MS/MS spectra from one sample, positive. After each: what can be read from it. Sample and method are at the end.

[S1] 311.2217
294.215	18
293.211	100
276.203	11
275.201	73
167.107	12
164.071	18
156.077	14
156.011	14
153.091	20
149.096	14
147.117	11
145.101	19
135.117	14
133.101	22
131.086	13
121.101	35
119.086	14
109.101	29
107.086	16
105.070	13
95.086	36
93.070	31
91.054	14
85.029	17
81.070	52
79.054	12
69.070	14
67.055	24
Ion formula C18H31O4+; adduct and structure open. Estimated probability 1.00. It comes off at 3.7 min.
Peak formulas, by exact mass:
- 67.055 = C5H7+
- 69.070 = C5H9+
- 79.054 = C6H7+
- 81.070 = C6H9+
- 85.029 = C4H5O2+
- 91.054 = C7H7+
- 93.070 = C7H9+
- 95.086 = C7H11+
- 105.070 = C8H9+
- 107.086 = C8H11+
- 109.101 = C8H13+
- 119.086 = C9H11+ loss of C9H20O4
- 121.101 = C9H13+ loss of C9H18O4
- 131.086 = C10H11+ loss of C8H20O4
- 133.101 = C10H13+ loss of C8H18O4
- 135.117 = C10H15+ loss of C8H16O4
- 145.101 = C11H13+ loss of C7H18O4
- 147.117 = C11H15+ loss of C7H16O4
- 149.096 = C10H13O+ loss of C8H18O3
- 153.091 = C9H13O2+ loss of C9H18O2
- 167.107 = C10H15O2+ loss of C8H16O2
- 275.201 = C18H27O2+ loss of 2 H2O
- 293.211 = C18H29O3+ loss of H2O

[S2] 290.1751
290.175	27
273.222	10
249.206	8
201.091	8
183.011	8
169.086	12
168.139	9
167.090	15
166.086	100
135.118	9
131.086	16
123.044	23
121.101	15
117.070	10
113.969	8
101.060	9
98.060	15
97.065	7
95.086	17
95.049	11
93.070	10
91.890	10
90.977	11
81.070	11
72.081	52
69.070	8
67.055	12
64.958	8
Ion formula C17H24NO3+; adduct and structure open. Estimated probability 0.98. It comes off at 3.8 min.
Peak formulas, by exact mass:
- 67.055 = C5H7+
- 69.070 = C5H9+
- 72.081 = C4H10N+
- 81.070 = C6H9+
- 93.070 = C7H9+ loss of C10H15NO3
- 95.049 = C6H7O+ loss of C11H17NO2
- 95.086 = C7H11+ loss of C10H13NO3
- 97.065 = C6H9O+ loss of C11H15NO2
- 98.060 = C5H8NO+ loss of C12H16O2
- 101.060 = C5H9O2+ loss of C12H15NO
- 117.070 = C9H9+ loss of C8H15NO3
- 121.101 = C9H13+ loss of C8H11NO3
- 123.044 = C7H7O2+ loss of C10H17NO
- 131.086 = C10H11+ loss of C7H13NO3
- 135.118 = C10H15+ loss of C7H9NO3
- 166.086 = C9H12NO2+ loss of C8H12O
- 168.139 = C10H18NO+ loss of C7H6O2
- 169.086 = C9H13O3+ loss of C8H11N
- 201.091 = C13H13O2+ loss of C4H11NO
- 290.175 = C17H24NO3+ precursor

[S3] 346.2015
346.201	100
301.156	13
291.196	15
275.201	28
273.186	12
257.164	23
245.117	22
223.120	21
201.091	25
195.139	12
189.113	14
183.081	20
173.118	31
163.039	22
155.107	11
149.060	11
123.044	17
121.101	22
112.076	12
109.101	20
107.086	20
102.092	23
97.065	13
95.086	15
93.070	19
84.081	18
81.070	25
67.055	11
Tentative composition C20H28NO4+. Estimated probability 0.80. It comes off at 3.7 min.
Peak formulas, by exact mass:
- 67.055 = C5H7+
- 81.070 = C6H9+
- 84.081 = C5H10N+
- 93.070 = C7H9+
- 95.086 = C7H11+
- 97.065 = C6H9O+
- 102.092 = C5H12NO+
- 107.086 = C8H11+
- 109.101 = C8H13+
- 112.076 = C6H10NO+
- 121.101 = C9H13+
- 123.044 = C7H7O2+
- 149.060 = C9H9O2+ loss of C11H19NO2
- 155.107 = C9H15O2+ loss of C11H13NO2
- 163.039 = C9H7O3+ loss of C11H21NO
- 173.118 = C9H17O3+ loss of C11H11NO
- 183.081 = C13H11O+ loss of C7H17NO3
- 189.113 = C9H17O4+ loss of C11H11N
- 195.139 = C12H19O2+ loss of C8H9NO2
- 201.091 = C13H13O2+ loss of C7H15NO2
- 223.120 = C12H17NO3+•
- 245.117 = C15H17O3+ loss of C5H11NO
- 273.186 = C18H25O2+ loss of C2H3NO2
- 275.201 = C18H27O2+ loss of C2HNO2
- 291.196 = C18H27O3+ loss of C2HNO
- 346.201 = C20H28NO4+ precursor

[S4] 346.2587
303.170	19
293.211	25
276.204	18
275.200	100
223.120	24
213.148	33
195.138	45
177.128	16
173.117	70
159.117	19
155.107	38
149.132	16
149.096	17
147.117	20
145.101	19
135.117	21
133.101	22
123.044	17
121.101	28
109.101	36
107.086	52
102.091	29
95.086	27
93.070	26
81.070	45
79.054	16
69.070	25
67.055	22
Ion formula C18H36NO5+; adduct and structure open. Estimated probability 1.00. It comes off at 3.7 min.
Peak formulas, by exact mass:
- 67.055 = C5H7+
- 69.070 = C5H9+
- 79.054 = C6H7+
- 81.070 = C6H9+
- 93.070 = C7H9+
- 95.086 = C7H11+
- 107.086 = C8H11+
- 109.101 = C8H13+
- 121.101 = C9H13+
- 123.044 = C7H7O2+
- 133.101 = C10H13+
- 135.117 = C10H15+
- 145.101 = C11H13+
- 147.117 = C11H15+ loss of C7H21NO5
- 149.096 = C10H13O+ loss of C8H23NO4
- 149.132 = C11H17+ loss of C7H19NO5
- 155.107 = C9H15O2+ loss of C9H21NO3
- 159.117 = C12H15+ loss of C6H21NO5
- 173.117 = C9H17O3+ loss of C9H19NO2
- 177.128 = C12H17O+ loss of C6H19NO4
- 213.148 = C12H21O3+ loss of C6H15NO2
- 275.200 = C18H27O2+ loss of H9NO3
- 293.211 = C18H29O3+ loss of 2 H2O + NH3

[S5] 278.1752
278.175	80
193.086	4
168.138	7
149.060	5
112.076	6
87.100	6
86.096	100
Ion formula C16H24NO3+; adduct and structure open. Estimated probability 1.00. It comes off at 3.7 min.
Peak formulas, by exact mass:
- 86.096 = C5H12N+ loss of C11H12O3
- 112.076 = C6H10NO+ loss of C10H14O2
- 149.060 = C9H9O2+ loss of C7H15NO
- 168.138 = C10H18NO+ loss of C6H6O2
- 193.086 = C11H13O3+ loss of C5H11N
- 278.175 = C16H24NO3+ precursor

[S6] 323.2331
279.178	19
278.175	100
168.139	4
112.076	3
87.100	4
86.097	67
Ion C18H31N2O3+; neutral C18H30N2O3, RDBE 5; structure open. It comes off at 3.7 min.
Peak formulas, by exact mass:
- 86.097 = C5H12N+
- 278.175 = C16H24NO3+ loss of C2H7N

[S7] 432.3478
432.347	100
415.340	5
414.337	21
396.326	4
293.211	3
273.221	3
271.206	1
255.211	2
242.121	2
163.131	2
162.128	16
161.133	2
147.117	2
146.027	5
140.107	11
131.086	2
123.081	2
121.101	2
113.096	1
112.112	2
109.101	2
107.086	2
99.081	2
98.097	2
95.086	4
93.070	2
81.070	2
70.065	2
C27H46NO3+; most likely C27H45NO3 as [M+H]+. No structure assigned. Estimated probability 0.93. It comes off at 3.7 min.
Peak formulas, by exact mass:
- 70.065 = C4H8N+
- 81.070 = C6H9+
- 93.070 = C7H9+
- 95.086 = C7H11+
- 98.097 = C6H12N+
- 99.081 = C6H11O+
- 107.086 = C8H11+
- 109.101 = C8H13+
- 112.112 = C7H14N+
- 113.096 = C7H13O+
- 121.101 = C9H13+
- 123.081 = C8H11O+
- 131.086 = C10H11+
- 140.107 = C8H14NO+
- 147.117 = C11H15+
- 161.133 = C12H17+
- 162.128 = C11H16N+
- 255.211 = C19H27+ loss of C8H19NO3
- 271.206 = C19H27O+ loss of C8H19NO2
- 273.221 = C19H29O+ loss of C8H17NO2
- 293.211 = C18H29O3+ loss of C9H17N
- 396.326 = C27H42NO+ loss of 2 H2O
- 414.337 = C27H44NO2+ loss of H2O
- 432.347 = C27H46NO3+ precursor

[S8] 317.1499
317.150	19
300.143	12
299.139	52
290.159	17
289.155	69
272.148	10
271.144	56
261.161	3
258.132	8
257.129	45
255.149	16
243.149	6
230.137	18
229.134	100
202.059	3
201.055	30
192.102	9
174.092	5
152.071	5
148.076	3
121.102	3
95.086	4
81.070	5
Ion formula C17H21N2O4+; adduct and structure open. Estimated probability 1.00. It comes off at 3.8 min.
Peak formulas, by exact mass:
- 81.070 = C6H9+
- 152.071 = C8H10NO2+ loss of C9H11NO2
- 174.092 = C11H12NO+ loss of C6H9NO3
- 192.102 = C11H14NO2+ loss of C6H7NO2
- 201.055 = C12H9O3+ loss of C5H12N2O
- 229.134 = C14H17N2O+ loss of C3H4O3
- 243.149 = C15H19N2O+ loss of C2H2O3
- 255.149 = C16H19N2O+ loss of CH2O3
- 257.129 = C15H17N2O2+ loss of C2H4O2
- 271.144 = C16H19N2O2+ loss of CH2O2
- 289.155 = C16H21N2O3+ loss of CO
- 299.139 = C17H19N2O3+ loss of H2O
- 317.150 = C17H21N2O4+ precursor
